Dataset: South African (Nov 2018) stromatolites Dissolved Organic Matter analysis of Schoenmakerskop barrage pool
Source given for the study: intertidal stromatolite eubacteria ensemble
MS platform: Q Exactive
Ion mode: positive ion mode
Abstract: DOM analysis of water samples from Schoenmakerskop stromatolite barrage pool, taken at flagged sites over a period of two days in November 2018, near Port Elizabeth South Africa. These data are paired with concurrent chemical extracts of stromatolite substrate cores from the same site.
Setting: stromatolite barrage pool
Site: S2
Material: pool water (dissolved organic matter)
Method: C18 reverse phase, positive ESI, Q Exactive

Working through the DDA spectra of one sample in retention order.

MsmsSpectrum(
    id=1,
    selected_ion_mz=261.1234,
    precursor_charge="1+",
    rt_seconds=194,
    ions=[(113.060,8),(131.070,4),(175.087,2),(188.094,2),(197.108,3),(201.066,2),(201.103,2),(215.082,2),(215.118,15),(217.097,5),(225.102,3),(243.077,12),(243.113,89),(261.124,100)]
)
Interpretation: Ion formula C14H17N2O3+; adduct and structure open. Possibly formed in the source.
Peaks: 113.060 = C6H9O2+ | 131.070 = C6H11O3+ | 215.118 = C13H15N2O+ | 217.097 = C12H13N2O2+ | 243.113 = C14H15N2O2+ | 261.124 = C14H17N2O3+ precursor

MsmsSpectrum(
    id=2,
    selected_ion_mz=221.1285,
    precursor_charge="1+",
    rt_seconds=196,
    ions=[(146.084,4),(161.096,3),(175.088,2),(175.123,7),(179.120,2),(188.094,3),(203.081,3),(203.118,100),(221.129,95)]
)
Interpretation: C12H17N2O2+; most likely C12H16N2O2 as [M+H]+. No structure assigned.
Peaks: 175.123 = C11H15N2+ | 203.118 = C12H15N2O+ | 221.129 = C12H17N2O2+ precursor

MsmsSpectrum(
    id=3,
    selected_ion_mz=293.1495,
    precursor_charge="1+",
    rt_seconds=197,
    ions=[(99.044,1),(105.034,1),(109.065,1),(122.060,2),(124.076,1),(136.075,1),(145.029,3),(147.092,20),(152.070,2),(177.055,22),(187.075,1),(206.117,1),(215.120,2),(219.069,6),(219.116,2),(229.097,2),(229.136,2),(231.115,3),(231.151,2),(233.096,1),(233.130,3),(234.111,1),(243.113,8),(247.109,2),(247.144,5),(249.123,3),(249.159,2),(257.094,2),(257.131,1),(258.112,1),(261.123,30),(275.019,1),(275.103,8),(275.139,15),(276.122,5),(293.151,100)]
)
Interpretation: Ion formula C15H21N2O4+; adduct and structure open.
Peaks: 122.060 = C7H8NO+ | 136.075 = C8H10NO+ | 145.029 = C9H5O2+ | 147.092 = C9H11N2+ | 152.070 = C8H10NO2+ | 177.055 = C10H9O3+ | 206.117 = C12H16NO2+ | 229.097 = C13H13N2O2+ | 234.111 = C13H16NO3+ | 243.113 = C14H15N2O2+ | 247.144 = C14H19N2O2+ | 249.123 = C13H17N2O3+ | 249.159 = C14H21N2O2+ | 258.112 = C15H16NO3+ | 261.123 = C14H17N2O3+ | 275.139 = C15H19N2O3+ | 276.122 = C15H18NO4+ | 293.151 = C15H21N2O4+ precursor

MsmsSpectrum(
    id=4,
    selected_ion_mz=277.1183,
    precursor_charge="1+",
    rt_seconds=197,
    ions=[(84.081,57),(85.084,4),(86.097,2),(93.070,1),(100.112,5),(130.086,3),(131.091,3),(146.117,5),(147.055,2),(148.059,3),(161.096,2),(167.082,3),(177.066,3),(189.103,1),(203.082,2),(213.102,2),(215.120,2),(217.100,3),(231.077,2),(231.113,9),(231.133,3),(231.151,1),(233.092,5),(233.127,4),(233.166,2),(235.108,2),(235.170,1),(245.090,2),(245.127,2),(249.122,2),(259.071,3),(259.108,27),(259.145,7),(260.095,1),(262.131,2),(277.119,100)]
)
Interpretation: Ion formula C14H17N2O4+; adduct and structure open.
Peaks: 84.081 = C5H10N+ | 130.086 = C6H12NO2+ | 147.055 = C8H7N2O+ | 167.082 = C8H11N2O2+ | 177.066 = C9H9N2O2+ | 231.113 = C13H15N2O2+ | 233.092 = C12H13N2O3+ | 259.108 = C14H15N2O3+ | 277.119 = C14H17N2O4+ precursor

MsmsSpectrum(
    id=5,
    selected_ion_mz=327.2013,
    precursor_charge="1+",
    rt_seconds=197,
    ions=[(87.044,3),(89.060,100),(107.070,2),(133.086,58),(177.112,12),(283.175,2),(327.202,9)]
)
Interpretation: Ion formula C14H31O8+; adduct and structure open.
Peaks: 89.060 = C4H9O2+ | 133.086 = C6H13O3+ | 177.112 = C8H17O4+ | 327.202 = C14H31O8+ precursor

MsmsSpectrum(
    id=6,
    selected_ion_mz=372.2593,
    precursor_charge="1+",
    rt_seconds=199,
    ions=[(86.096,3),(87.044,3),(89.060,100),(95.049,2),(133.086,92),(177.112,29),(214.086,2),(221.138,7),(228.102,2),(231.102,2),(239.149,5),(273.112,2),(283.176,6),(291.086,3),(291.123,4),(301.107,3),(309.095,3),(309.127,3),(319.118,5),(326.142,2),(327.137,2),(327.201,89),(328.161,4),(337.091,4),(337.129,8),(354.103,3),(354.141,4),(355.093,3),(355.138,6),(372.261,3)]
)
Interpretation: C16H38NO8+; most likely C16H34O8 as [M+NH4]+. No structure assigned.
Structure candidates for C16H34O8 [M+NH4]+, most likely first: CCOCCOCCOCCOCCOCCOCCOCCO: 0.20 | none of these: 0.80
Peaks: 89.060 = C4H9O2+ | 133.086 = C6H13O3+ | 177.112 = C8H17O4+ | 239.149 = C10H23O6+ | 283.176 = C12H27O7+ | 327.201 = C14H31O8+ | 372.261 = C16H38NO8+ precursor

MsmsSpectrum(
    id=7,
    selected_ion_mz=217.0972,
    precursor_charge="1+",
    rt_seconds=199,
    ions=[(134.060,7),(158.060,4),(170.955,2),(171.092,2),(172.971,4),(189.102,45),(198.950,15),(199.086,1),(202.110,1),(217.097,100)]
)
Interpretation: Ion formula C12H13N2O2+; adduct and structure open.
Peaks: 134.060 = C8H8NO+ | 158.060 = C10H8NO+ | 171.092 = C11H11N2+ | 189.102 = C11H13N2O+ | 217.097 = C12H13N2O2+ precursor

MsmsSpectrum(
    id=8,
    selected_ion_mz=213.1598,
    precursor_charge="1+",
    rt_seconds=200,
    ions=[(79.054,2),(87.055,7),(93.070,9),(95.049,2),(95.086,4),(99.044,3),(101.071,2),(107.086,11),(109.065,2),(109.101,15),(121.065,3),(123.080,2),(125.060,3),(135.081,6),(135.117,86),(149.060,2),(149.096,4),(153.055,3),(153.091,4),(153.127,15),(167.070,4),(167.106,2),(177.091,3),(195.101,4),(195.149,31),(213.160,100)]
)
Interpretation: Ion formula C11H21N2O2+; adduct and structure open.
Peaks: 87.055 = C3H7N2O+ | 93.070 = C7H9+ | 95.086 = C7H11+ | 107.086 = C8H11+ | 109.101 = C8H13+ | 135.081 = C9H11O+ | 135.117 = C10H15+ | 149.096 = C10H13O+ | 153.091 = C9H13O2+ | 153.127 = C10H17O+ | 195.149 = C11H19N2O+ | 213.160 = C11H21N2O2+ precursor

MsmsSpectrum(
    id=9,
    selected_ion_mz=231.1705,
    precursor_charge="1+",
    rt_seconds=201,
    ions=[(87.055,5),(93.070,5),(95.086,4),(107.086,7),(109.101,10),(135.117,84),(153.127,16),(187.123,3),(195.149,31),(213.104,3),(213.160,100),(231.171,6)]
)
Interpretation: C11H23N2O3+; most likely C11H22N2O3 as [M+H]+. No structure assigned.
Peaks: 87.055 = C3H7N2O+ | 93.070 = C7H9+ | 107.086 = C8H11+ | 109.101 = C8H13+ | 135.117 = C10H15+ | 153.127 = C10H17O+ | 195.149 = C11H19N2O+ | 213.160 = C11H21N2O2+ | 231.171 = C11H23N2O3+ precursor

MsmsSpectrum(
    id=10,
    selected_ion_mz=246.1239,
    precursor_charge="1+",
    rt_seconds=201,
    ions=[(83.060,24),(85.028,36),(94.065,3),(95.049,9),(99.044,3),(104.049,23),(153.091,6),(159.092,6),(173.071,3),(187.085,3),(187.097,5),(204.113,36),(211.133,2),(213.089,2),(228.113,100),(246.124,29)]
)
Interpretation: C13H15N3O2, [M+H]+: 4-Acetamidoantipyrine or an isomer (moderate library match). CC(=O)Nc1c(C)n(C)n(-c2ccccc2)c1=O.
Peaks: 83.060 = C4H7N2+ | 94.065 = C6H8N+ | 104.049 = C7H6N+ | 159.092 = C10H11N2+ | 173.071 = C10H9N2O+ | 204.113 = C11H14N3O+ | 228.113 = C13H14N3O+ | 246.124 = C13H16N3O2+ precursor

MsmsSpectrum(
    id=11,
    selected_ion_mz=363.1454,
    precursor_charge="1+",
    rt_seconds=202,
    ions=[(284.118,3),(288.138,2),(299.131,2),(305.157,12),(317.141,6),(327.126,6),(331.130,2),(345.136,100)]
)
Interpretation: Unassigned.

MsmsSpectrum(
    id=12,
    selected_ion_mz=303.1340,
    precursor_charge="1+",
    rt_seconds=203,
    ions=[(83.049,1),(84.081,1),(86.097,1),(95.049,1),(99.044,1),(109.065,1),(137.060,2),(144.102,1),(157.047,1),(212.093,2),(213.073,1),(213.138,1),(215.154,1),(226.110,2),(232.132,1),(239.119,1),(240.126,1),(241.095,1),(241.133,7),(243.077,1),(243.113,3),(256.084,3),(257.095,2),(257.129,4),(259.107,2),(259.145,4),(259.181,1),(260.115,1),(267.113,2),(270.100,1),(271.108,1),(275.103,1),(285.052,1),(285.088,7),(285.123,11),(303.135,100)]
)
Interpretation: Ion formula C16H19N2O4+; adduct and structure open.
Peaks: 83.049 = C5H7O+ | 84.081 = C5H10N+ | 86.097 = C5H12N+ | 95.049 = C6H7O+ | 99.044 = C5H7O2+ | 109.065 = C7H9O+ | 137.060 = C8H9O2+ | 144.102 = C7H14NO2+ | 213.138 = C14H17N2+ | 215.154 = C14H19N2+ | 226.110 = C14H14N2O+• | 232.132 = C14H18NO2+ | 241.133 = C15H17N2O+ | 243.077 = C13H11N2O3+ | 243.113 = C14H15N2O2+ | 256.084 = C14H12N2O3+• | 257.129 = C15H17N2O2+ | 259.107 = C14H15N2O3+ | 259.145 = C15H19N2O2+ | 267.113 = C16H15N2O2+ | 270.100 = C15H14N2O3+• | 271.108 = C15H15N2O3+ | 275.103 = C14H15N2O4+ | 285.123 = C16H17N2O3+ | 303.135 = C16H19N2O4+ precursor

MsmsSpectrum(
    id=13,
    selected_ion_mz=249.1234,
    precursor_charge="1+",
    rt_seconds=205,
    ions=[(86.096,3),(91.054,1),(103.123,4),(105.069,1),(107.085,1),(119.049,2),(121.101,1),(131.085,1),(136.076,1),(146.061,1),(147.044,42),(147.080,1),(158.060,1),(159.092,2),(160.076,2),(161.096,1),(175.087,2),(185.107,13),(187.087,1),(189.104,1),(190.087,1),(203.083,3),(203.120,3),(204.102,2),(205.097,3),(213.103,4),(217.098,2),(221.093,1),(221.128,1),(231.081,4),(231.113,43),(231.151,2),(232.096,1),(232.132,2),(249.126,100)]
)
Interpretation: Not annotated.

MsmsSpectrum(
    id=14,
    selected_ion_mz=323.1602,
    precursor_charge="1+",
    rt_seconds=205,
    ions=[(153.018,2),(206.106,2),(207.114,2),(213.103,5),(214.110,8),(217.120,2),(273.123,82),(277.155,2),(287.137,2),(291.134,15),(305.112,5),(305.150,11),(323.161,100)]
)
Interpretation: C16H23N2O5+; most likely C16H22N2O5 as [M+H]+. No structure assigned.
Structure candidates for C16H22N2O5 [M+H]+, most likely first: Terezine C, COC1=NC(OC)(C(C)C)C(=O)NC1(O)C(O)c1ccccc1: 0.18 | none of these: 0.82
Peaks: 213.103 = C13H13N2O+ | 273.123 = C15H17N2O3+ | 291.134 = C15H19N2O4+ | 305.150 = C16H21N2O4+ | 323.161 = C16H23N2O5+ precursor

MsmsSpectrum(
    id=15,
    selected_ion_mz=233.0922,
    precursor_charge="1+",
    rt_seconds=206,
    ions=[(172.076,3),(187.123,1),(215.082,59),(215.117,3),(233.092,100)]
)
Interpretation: C12H13N2O3+; most likely C12H12N2O3 as [M+H]+. No structure assigned.
Structure candidates for C12H12N2O3 [M+H]+, most likely first: nalidixic acid, CCn1cc(C(=O)O)c(=O)c2ccc(C)nc21: 0.25 | COc1ccc2nc3n(c(=O)c2c1)CCC3O: 0.07 | none of these: 0.68
Peaks: 172.076 = C11H10NO+ | 215.082 = C12H11N2O2+ | 233.092 = C12H13N2O3+ precursor

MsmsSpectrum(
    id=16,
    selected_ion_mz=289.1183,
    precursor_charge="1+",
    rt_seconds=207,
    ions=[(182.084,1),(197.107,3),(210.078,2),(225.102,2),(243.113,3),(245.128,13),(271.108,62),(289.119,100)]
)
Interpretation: Ion formula C15H17N2O4+; adduct and structure open.
Peaks: 197.107 = C13H13N2+ | 243.113 = C14H15N2O2+ | 245.128 = C14H17N2O2+ | 271.108 = C15H15N2O3+ | 289.119 = C15H17N2O4+ precursor

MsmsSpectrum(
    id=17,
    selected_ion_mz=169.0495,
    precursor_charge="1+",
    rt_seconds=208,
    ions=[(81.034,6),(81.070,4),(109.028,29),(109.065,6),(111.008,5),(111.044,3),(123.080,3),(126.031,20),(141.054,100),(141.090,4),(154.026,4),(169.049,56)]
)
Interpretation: C8H9O4+; most likely C8H8O4 as [M+H]+. No structure assigned.
Structure candidates for C8H8O4 [M+H]+, most likely first: 2,6-Dimethoxyquinone, COC1=CC(=O)C=C(OC)C1=O: 0.30 | 2,5-Dimethoxy-1,4-benzoquinone, COC1=CC(=O)C(OC)=CC1=O: 0.17 | 4,5-dimethoxycyclohexa-3,5-diene-1,2-dione, COC1=CC(=O)C(=O)C=C1OC: 0.09 | 3,5-dimethoxycyclohexa-3,5-diene-1,2-dione, COC1=CC(=O)C(=O)C(OC)=C1: 0.05 | none of these: 0.39
Peaks: 81.034 = C5H5O+ | 109.028 = C6H5O2+ | 111.008 = C5H3O3+ | 126.031 = C6H6O3+• | 141.054 = C7H9O3+ | 169.049 = C8H9O4+ precursor

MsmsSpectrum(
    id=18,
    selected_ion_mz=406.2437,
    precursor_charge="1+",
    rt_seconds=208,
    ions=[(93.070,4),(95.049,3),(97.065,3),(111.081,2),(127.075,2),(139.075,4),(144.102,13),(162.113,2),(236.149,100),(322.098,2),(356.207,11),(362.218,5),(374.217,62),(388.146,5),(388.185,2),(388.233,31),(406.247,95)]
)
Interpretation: No confident match or formula.
